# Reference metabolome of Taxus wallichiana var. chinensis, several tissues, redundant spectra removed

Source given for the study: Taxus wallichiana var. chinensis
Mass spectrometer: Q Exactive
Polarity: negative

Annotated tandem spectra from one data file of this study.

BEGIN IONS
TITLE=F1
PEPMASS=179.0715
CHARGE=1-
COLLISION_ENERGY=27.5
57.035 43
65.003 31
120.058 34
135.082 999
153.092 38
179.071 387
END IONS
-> The ion is C10H11O3-.
Annotated peaks: 179.071 precursor; 135.082 C9H11O- (CO2 lost); 57.035 C3H5O- (C7H6O2 lost)

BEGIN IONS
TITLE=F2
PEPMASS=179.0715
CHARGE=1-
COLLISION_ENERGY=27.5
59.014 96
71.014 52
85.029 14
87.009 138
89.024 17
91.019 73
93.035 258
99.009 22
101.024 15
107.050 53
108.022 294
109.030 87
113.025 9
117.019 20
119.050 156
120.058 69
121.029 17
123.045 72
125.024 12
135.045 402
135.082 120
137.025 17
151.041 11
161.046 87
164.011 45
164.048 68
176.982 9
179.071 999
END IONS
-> The ion is C10H11O3-.
Annotated peaks: 179.071 precursor; 164.048 C9H8O3-•; 137.025 C7H5O3- (C3H6 lost); 135.082 C9H11O- (CO2 lost); 135.045 C8H7O2- (C2H4O lost); 123.045 C7H7O2- (C3H4O lost); 121.029 C7H5O2- (C3H6O lost); 120.058 C8H8O-•; 119.050 C8H7O- (C2H4O2 lost); 109.030 C6H5O2- (C4H6O lost); 108.022 C6H4O2-•; 107.050 C7H7O- (C3H4O2 lost); 99.009 C4H3O3- (C6H8 lost); 93.035 C6H5O- (C4H6O2 lost); 89.024 C3H5O3- (C7H6 lost); 87.009 C3H3O3- (C7H8 lost); 71.014 C3H3O2- (C7H8O lost); 59.014 C2H3O2- (C8H8O lost)

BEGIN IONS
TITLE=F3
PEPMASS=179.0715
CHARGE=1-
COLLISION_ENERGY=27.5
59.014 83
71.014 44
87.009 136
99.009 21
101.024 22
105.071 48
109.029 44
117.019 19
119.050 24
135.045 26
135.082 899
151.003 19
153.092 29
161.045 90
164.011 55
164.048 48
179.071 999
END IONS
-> The ion is C10H11O3-.
Annotated peaks: 179.071 precursor; 135.082 C9H11O- (CO2 lost); 109.029 C6H5O2- (C4H6O lost); 105.071 C8H9- (C2H2O3 lost); 87.009 C3H3O3- (C7H8 lost); 71.014 C3H3O2- (C7H8O lost); 59.014 C2H3O2- (C8H8O lost)

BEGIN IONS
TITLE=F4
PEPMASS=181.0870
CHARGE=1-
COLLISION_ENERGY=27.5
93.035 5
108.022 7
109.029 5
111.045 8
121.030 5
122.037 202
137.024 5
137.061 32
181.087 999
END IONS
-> The ion is C10H13O3-. Likely class: Phenols.
Annotated peaks: 181.087 precursor; 137.061 C8H9O2- (C2H4O lost); 122.037 C7H6O2-•

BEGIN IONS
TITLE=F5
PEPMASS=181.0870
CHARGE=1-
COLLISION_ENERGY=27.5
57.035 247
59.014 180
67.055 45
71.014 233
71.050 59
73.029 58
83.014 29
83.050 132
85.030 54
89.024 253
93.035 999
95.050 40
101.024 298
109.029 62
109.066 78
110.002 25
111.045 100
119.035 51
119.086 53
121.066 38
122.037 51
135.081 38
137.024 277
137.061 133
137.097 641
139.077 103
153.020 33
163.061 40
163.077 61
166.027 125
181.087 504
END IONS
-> The ion is C10H13O3-.
Annotated peaks: 181.087 precursor; 163.077 C10H11O2- (H2O lost); 139.077 C8H11O2- (C2H2O lost); 137.097 C9H13O- (CO2 lost); 137.061 C8H9O2- (C2H4O lost); 137.024 C7H5O3- (C3H8 lost); 119.086 C9H11- (CH2O3 lost); 111.045 C6H7O2- (C4H6O lost); 109.066 C7H9O- (C3H4O2 lost); 109.029 C6H5O2- (C4H8O lost); 101.024 C4H5O3- (C6H8 lost); 95.050 C6H7O- (C4H6O2 lost); 93.035 C6H5O- (C4H8O2 lost); 89.024 C3H5O3- (C7H8 lost); 85.030 C4H5O2- (C6H8O lost); 83.050 C5H7O- (C5H6O2 lost); 73.029 C3H5O2- (C7H8O lost); 71.050 C4H7O- (C6H6O2 lost); 71.014 C3H3O2- (C7H10O lost); 67.055 C5H7- (C5H6O3 lost); 59.014 C2H3O2- (C8H10O lost); 57.035 C3H5O- (C7H8O2 lost)
